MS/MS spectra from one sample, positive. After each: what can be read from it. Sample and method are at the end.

{"Spectrum": 1, "Pepmass": 466.3343, "PrecursorCharge": "1+", "masses": [430.314,75.027,92.053,339.268,413.305,431.316,215.180,95.085,321.259,448.326,121.101,147.117,161.133,107.085,135.117,81.070,174.095,175.148], "heights": [1000,901,283,139,139,133,131,118,107,105,95,90,90,87,83,77,72,47], "ann": ["C27H44NOS+","C3H7S+","C3H10NS+","C24H35O+","","","C16H23+","C7H11+","C24H33+","C27H46NO2S+","C9H13+","C11H15+","C12H17+","C8H11+","C10H15+","C6H9+","C8H16NOS+","C13H19+"]}
ID: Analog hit: Met-HDCA | CSCCC(NC(=O)CCC(C)C1CCC2C3CC(O)C4CC(O)CCC4(C)C3CCC12C)C(=O)O | [M+H]+ | delta -58.0055 | -C2H2O2. (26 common, 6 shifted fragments) Ion C27H48NO3S+, neutral C27H47NO3S. The link is tentative. Eluted at 5.9 min.

{"Spectrum": 2, "Pepmass": 478.2924, "PrecursorCharge": "1+", "masses": [337.273,62.060,104.107,306.278,449.257,149.096,95.086,81.070,86.096,123.117,437.265,125.000,450.258,184.073,413.235,109.102,67.055,201.164], "heights": [1000,448,441,382,343,327,284,265,121,120,118,108,105,104,92,85,76,75], "ann": ["C21H37O3+","C2H8NO+","C5H14NO+","C20H36NO+","","C10H13O+","C7H11+","C6H9+","C5H12N+","C9H15+","C21H42O7P+","C2H6O4P+","","C5H15NO4P+","","C8H13+","C5H7+","C15H21+"]}
ID: The ion is C23H45NO7P+. Eluted at 6.0 min.

{"Spectrum": 3, "Pepmass": 359.2695, "PrecursorCharge": "1+", "masses": [130.065,156.081,174.091,191.118,135.081,341.258,359.269,132.081,95.086,129.070,60.045,157.084,131.068,175.095], "heights": [1000,859,484,267,156,136,130,105,57,35,32,32,28,25], "ann": ["C9H8N+","C11H10N+","C11H12NO+","C11H15N2O+","C9H11O+","C22H33N2O+","C22H35N2O2+ (precursor)","C9H10N+","C7H11+","","","","",""]}
ID: C22H35N2O2+; most likely C22H34N2O2 as [M+H]+. No structure assigned. Likely class: Indoles and derivatives. Eluted at 6.1 min.
Candidates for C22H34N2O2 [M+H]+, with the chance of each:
21% CCCCCCCCCCC(=O)NC(CO)Cc1c[nH]c2ccccc12 (in silico)
79% not listed

{"Spectrum": 4, "Pepmass": 550.3209, "PrecursorCharge": "1+", "masses": [151.075,126.022,191.107,205.123,95.085,107.085,149.133,109.102,152.079,69.070,170.197], "heights": [1000,497,431,222,95,52,48,48,44,42,41], "ann": ["C9H11O2+","C2H8NO3S+","C12H15O2+","C13H17O2+","C7H11+","C8H11+","C11H17+","C8H13+","","C5H9+",""]}
ID: The ion is C30H48NO6S+. Eluted at 6.1 min.

{"Spectrum": 5, "Pepmass": 364.2854, "PrecursorCharge": "1+", "masses": [107.049,168.102,364.287,133.065,57.070,313.268,90.976,146.812,62.080,102.870,90.003,59.894,56.014], "heights": [1000,512,118,94,68,64,59,56,53,50,48,48,43], "ann": ["C7H7O+","C9H14NO2+","C22H38NO3+ (precursor)","C9H9O+","C4H9+","","","","","","","","C2H2NO+"]}
ID: C22H38NO3+; most likely C22H37NO3 as [M+H]+. No structure assigned. Likely class: Benzene and substituted derivatives. Eluted at 6.3 min.
Candidates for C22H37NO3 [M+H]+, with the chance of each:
23% CCCCCCCCCCCCC(=O)NC(CO)Cc1ccc(O)cc1 (in silico)
77% not listed

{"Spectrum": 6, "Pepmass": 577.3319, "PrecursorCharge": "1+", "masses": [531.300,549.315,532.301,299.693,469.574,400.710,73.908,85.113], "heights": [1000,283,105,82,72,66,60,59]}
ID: No confident match or formula. Eluted at 6.3 min.

{"Spectrum": 7, "Pepmass": 399.3255, "PrecursorCharge": "1+", "masses": [399.326,95.086,161.133,135.117,85.028,215.179,147.117,81.070,109.101,175.148,121.101,189.164,107.086,149.132,203.180,83.086,199.073,133.101], "heights": [1000,402,388,384,380,356,342,309,298,269,257,246,246,240,228,226,212,199], "ann": ["C27H43O2+ (precursor)","C7H11+","C12H17+","C10H15+","","C16H23+","C11H15+","C6H9+","C8H13+","C13H19+","C9H13+","C14H21+","C8H11+","C11H17+","C15H23+","C6H11+","","C10H13+"]}
ID: Level 3: related to the [M+H-2H2O]+ ion of ChenoDeoxyCholic acid, CC(CCC(=O)O)C1CCC2C3C(O)CC4CC(O)CCC4(C)C3CCC12C, with +C3H6 (+42.0470 Da). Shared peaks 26, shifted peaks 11. That gives C27H43O2+. The formula is firmer than the structure. Eluted at 6.7 min.

{"Spectrum": 8, "Pepmass": 441.3372, "PrecursorCharge": "1+", "masses": [177.164,115.037,95.085,121.101,149.133,109.101,187.149,81.070,201.164,175.149,145.101,107.086,203.179,173.133,233.154,123.117,119.086,165.091], "heights": [1000,998,878,807,625,624,596,587,582,525,446,444,420,402,386,374,367,358], "ann": ["C13H21+","","C7H11+","C9H13+","C11H17+","C8H13+","C14H19+","C6H9+","C15H21+","C13H19+","C11H13+","C8H11+","C15H23+","C13H17+","C15H21O2+","C9H15+","C9H11+","C10H13O2+"]}
ID: The ion is C29H45O3+. Eluted at 6.7 min.

{"Spectrum": 9, "Pepmass": 296.2573, "PrecursorCharge": "1+", "masses": [278.247,232.928,110.060,250.939,279.252,95.086,250.253,81.070,95.049,277.217,296.259,109.101,107.085,278.221,67.055,93.070,79.054,96.044], "heights": [1000,145,116,114,91,88,82,58,47,46,45,42,39,38,24,23,23,22], "ann": ["C18H32NO+","","C6H8NO+","","","C7H11+","C17H32N+","C6H9+","C6H7O+","","C18H34NO2+ (precursor)","C8H13+","","","","","",""]}
ID: The ion is C18H34NO2+. Eluted at 6.7 min.

{"Spectrum": 10, "Pepmass": 407.3143, "PrecursorCharge": "1+", "masses": [371.295,95.085,81.070,109.101,121.101,135.117,215.180,201.164,133.101,149.133,147.117,107.086,161.133,145.102,119.086,203.180,339.269,229.194], "heights": [1000,448,346,309,273,273,260,257,247,239,225,206,193,188,113,112,110,108], "ann": ["C25H39O2+","C7H11+","C6H9+","C8H13+","C9H13+","C10H15+","C16H23+","C15H21+","C10H13+","C11H17+","C11H15+","C8H11+","C12H17+","C11H13+","C9H11+","C15H23+","C24H35O+","C17H25+"]}
ID: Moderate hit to Methyl Deoxycholate, COC(=O)CCC(C)C1CCC2C3CCC4CC(O)CCC4(C)C3CC(O)C12C; C25H42O4 as [M+H]+. The formula is firmer than the structure. Eluted at 6.7 min.

{"Spectrum": 11, "Pepmass": 455.2777, "PrecursorCharge": "1+", "masses": [155.010,98.984,89.060,95.085,173.021,85.101,109.101,438.443,201.164,71.086,97.101,229.047,121.102,231.023,83.019,97.065,149.097,67.066], "heights": [1000,658,142,117,109,94,90,79,74,70,70,69,67,64,64,60,59,52], "ann": ["C3H8O5P+","H4O4P+","C4H9O2+","C7H11+","C3H10O6P+","C6H13+","C8H13+","","C15H21+","C5H11+","C7H13+","C6H14O7P+","C9H13+","","","C6H9O+","C10H13O+",""]}
ID: C21H44O8P+; most likely C21H43O8P as [M+H]+. No structure assigned. Likely class: Glycerophospholipids. Eluted at 6.8 min.

{"Spectrum": 12, "Pepmass": 346.2768, "PrecursorCharge": "1+", "masses": [136.079,118.069,328.266,298.274,70.065,101.042,90.037,71.049,346.276,119.052,80.948,90.977,57.070,71.086,88.076,60.045,81.070,85.101], "heights": [1000,818,654,617,542,438,262,200,174,155,136,125,93,42,41,40,37,29], "ann": ["C5H14NOS+","C5H12NS+","C19H38NOS+","C18H36NO2+","C4H8N+","C5H9S+","C3H8NS+","C4H7O+","C19H40NO2S+ (precursor)","C5H11OS+","","","C4H9+","C5H11+","C4H10NO+","C2H6NO+","",""]}
ID: C19H40NO2S+; most likely C19H39NO2S as [M+H]+. No structure assigned. Eluted at 7.1 min.

{"Spectrum": 13, "Pepmass": 365.2688, "PrecursorCharge": "1+", "masses": [123.044,333.242,90.977,95.086,80.948,57.070,334.245,184.888,213.899,108.073,69.070], "heights": [1000,453,74,68,59,42,41,37,32,29,27], "ann": ["C7H7O2+","C21H33O3+","","C7H11+","","C4H9+","","","","",""]}
ID: C22H37O4+; most likely C22H36O4 as [M+H]+. No structure assigned. Eluted at 7.2 min.

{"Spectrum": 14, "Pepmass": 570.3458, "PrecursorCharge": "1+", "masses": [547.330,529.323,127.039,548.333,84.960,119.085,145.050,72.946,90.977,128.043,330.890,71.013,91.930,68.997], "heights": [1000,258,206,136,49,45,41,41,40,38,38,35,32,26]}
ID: Not annotated. Eluted at 7.2 min.

{"Spectrum": 15, "Pepmass": 360.2932, "PrecursorCharge": "1+", "masses": [136.079,118.069,342.283,312.289,101.042,70.065,184.889,90.037,163.076,71.050,119.052,360.294,105.034,81.070,55.055,194.174,346.074,137.082], "heights": [1000,991,769,731,575,565,329,281,278,195,168,92,77,72,63,48,47,45], "ann": ["C5H14NOS+","C5H12NS+","C20H40NOS+","C19H38NO2+","C5H9S+","C4H8N+","","C3H8NS+","","C4H7O+","C5H11OS+","C20H42NO2S+ (precursor)","","C6H9+","C4H7+","","",""]}
ID: C20H42NO2S+; most likely C20H41NO2S as [M+H]+. No structure assigned. Eluted at 7.4 min.

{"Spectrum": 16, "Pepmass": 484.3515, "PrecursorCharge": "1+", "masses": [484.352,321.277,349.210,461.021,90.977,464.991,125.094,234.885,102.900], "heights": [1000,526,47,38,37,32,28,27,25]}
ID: No confident match or formula. Eluted at 7.8 min.

{"Spectrum": 17, "Pepmass": 638.3369, "PrecursorCharge": "1+", "masses": [223.052,509.188,279.114,57.070,271.206,453.121,621.307,335.177,310.310,215.144,129.988,565.249,297.125,241.063,438.487,506.784,179.816,90.976], "heights": [1000,536,416,395,373,329,295,289,280,169,140,122,106,93,84,81,75,70], "ann": ["C11H12O3P+","C25H35O7P2+","C15H20O3P+","C4H9+","C19H27O+","C21H27O7P2+","","","C20H40NO+","C15H19O+","","C29H43O7P2+","C15H22O4P+","C11H14O4P+","","","",""]}
ID: The ion is C33H54NO7P2+. Eluted at 9.0 min.
